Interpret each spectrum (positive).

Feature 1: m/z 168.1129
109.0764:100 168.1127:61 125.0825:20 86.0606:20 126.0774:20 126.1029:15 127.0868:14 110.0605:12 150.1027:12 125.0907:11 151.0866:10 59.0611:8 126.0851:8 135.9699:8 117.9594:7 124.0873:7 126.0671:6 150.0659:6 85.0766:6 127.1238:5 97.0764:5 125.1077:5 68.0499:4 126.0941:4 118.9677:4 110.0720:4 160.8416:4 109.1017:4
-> Likely formula C8H13N3O ([M+H]+, ion C8H14N3O+). Retention 5.9 min.
Assigned peaks: 59.0611 = C2H7N2+; 68.0499 = C4H6N+; 85.0766 = C4H9N2+ (C4H5NO lost); 86.0606 = C4H8NO+ (C4H6N2 lost); 97.0764 = C5H9N2+ (C3H5NO lost); 109.0764 = C6H9N2+ (C2H5NO lost); 110.0605 = C6H8NO+ (C2H6N2 lost); 124.0873 = C6H10N3+ (C2H4O lost); 125.1077 = C7H13N2+ (HNCO lost); 126.0671 = C5H8N3O+ (C3H6 lost); 126.1029 = C6H12N3+ (C2H2O lost); 127.0868 = C6H11N2O+ (C2H3N lost); 150.1027 = C8H12N3+ (H2O lost); 151.0866 = C8H11N2O+ (NH3 lost); 168.1127 = C8H14N3O+ precursor

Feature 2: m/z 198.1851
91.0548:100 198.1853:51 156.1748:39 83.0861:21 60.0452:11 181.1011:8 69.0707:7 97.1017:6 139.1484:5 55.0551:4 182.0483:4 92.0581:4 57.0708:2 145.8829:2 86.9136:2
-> Likely formula C12H23NO ([M+H]+, ion C12H24NO+). Retention 5.8 min.
Assigned peaks: 55.0551 = C4H7+; 60.0452 = C2H6NO+; 69.0707 = C5H9+; 83.0861 = C6H11+; 91.0548 = C7H7+; 97.1017 = C7H13+; 139.1484 = C10H19+ (C2H5NO lost); 156.1748 = C10H22N+ (C2H2O lost); 198.1853 = C12H24NO+ precursor

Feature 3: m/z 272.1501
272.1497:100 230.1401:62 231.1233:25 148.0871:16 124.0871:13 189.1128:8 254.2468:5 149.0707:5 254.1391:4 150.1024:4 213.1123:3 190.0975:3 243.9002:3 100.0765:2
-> Ion formula C14H18N5O+; adduct and structure open. Another ion of the same compound would help confirm this. Retention 5.9 min.
Assigned peaks: 124.0871 = C6H10N3+; 148.0871 = C8H10N3+; 149.0707 = C8H9N2O+; 150.1024 = C8H12N3+; 189.1128 = C10H13N4+ (C4H5NO lost); 190.0975 = C10H12N3O+ (C4H6N2 lost); 230.1401 = C12H16N5+ (C2H2O lost); 272.1497 = C14H18N5O+ precursor

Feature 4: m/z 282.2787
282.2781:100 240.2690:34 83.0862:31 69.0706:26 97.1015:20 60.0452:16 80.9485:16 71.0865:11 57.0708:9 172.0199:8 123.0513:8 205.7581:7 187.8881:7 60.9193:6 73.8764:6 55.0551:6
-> Ion formula C18H36NO+; adduct and structure open. Retention 5.9 min.
Assigned peaks: 55.0551 = C4H7+; 57.0708 = C4H9+; 60.0452 = C2H6NO+; 69.0706 = C5H9+; 71.0865 = C5H11+; 83.0862 = C6H11+; 97.1015 = C7H13+; 240.2690 = C16H34N+ (C2H2O lost); 282.2781 = C18H36NO+ precursor
Chance of each structure: N-[(E)-hexadec-2-enyl]acetamide, CCCCCCCCCCCCCC=CCNC(C)=O as [M+H]+, p=44%; N-[(2S,3R)-3-hydroxyhexadecan-2-yl]acetamide, CCCCCCCCCCCCCC(O)C(C)NC(C)=O as [M+H-H2O]+, p=8%; something else, p=48%

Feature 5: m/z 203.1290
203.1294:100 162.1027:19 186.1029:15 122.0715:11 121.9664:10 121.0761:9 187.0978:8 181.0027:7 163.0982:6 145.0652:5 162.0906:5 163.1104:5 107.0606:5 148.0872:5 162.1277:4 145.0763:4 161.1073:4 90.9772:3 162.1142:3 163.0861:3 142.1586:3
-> Ion formula probably C11H15N4+. Retention 13.9 min.
Assigned peaks: 107.0606 = C6H7N2+ (C5H8N2 lost); 121.0761 = C7H9N2+ (C4H6N2 lost); 122.0715 = C6H8N3+ (C5H7N lost); 145.0763 = C9H9N2+ (C2H6N2 lost); 148.0872 = C8H10N3+ (C3H5N lost); 161.1073 = C10H13N2+ (CH2N2 lost); 162.0906 = C8H10N4+•; 162.1027 = C9H12N3+ (C2H3N lost); 163.0982 = C8H11N4+ (C3H4 lost); 163.1104 = C9H13N3+•; 186.1029 = C11H12N3+ (NH3 lost); 187.0978 = C10H11N4+ (CH4 lost); 203.1294 = C11H15N4+ precursor

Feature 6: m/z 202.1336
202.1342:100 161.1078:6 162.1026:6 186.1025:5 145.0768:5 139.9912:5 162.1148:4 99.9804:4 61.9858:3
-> Ion formula probably C12H16N3+. Retention 5.8 min.
Assigned peaks: 145.0768 = C9H9N2+ (C3H7N lost); 161.1078 = C10H13N2+ (C2H3N lost); 162.1026 = C9H12N3+ (C3H4 lost); 162.1148 = C10H14N2+•; 186.1025 = C11H12N3+ (CH4 lost); 202.1342 = C12H16N3+ precursor

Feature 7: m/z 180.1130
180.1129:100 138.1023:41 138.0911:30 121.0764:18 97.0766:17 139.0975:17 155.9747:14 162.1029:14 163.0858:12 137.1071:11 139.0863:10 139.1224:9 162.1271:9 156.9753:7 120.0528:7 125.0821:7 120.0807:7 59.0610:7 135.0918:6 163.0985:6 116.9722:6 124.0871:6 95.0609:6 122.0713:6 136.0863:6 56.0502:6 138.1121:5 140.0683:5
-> Ion formula C9H14N3O+; adduct and structure open. Retention 13.8 min.
Assigned peaks: 56.0502 = C3H6N+; 59.0610 = C2H7N2+; 95.0609 = C5H7N2+ (C4H7NO lost); 97.0766 = C5H9N2+ (C4H5NO lost); 120.0807 = C8H10N+ (CH4N2O lost); 121.0764 = C7H9N2+ (C2H5NO lost); 122.0713 = C6H8N3+ (C3H6O lost); 124.0871 = C6H10N3+ (C3H4O lost); 135.0918 = C8H11N2+ (CH3NO lost); 136.0863 = C7H10N3+ (C2H4O lost); 137.1071 = C8H13N2+ (HNCO lost); 138.0911 = C8H12NO+ (CH2N2 lost); 138.1023 = C7H12N3+ (C2H2O lost); 139.0863 = C7H11N2O+ (C2H3N lost); 162.1029 = C9H12N3+ (H2O lost); 180.1129 = C9H14N3O+ precursor

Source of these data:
Organism listed for the study: Rattus norvegicus
Acquired on: Q Exactive
This injection: method: wash method
Dataset: ONR Primary - Stool and Plasma
Keywords: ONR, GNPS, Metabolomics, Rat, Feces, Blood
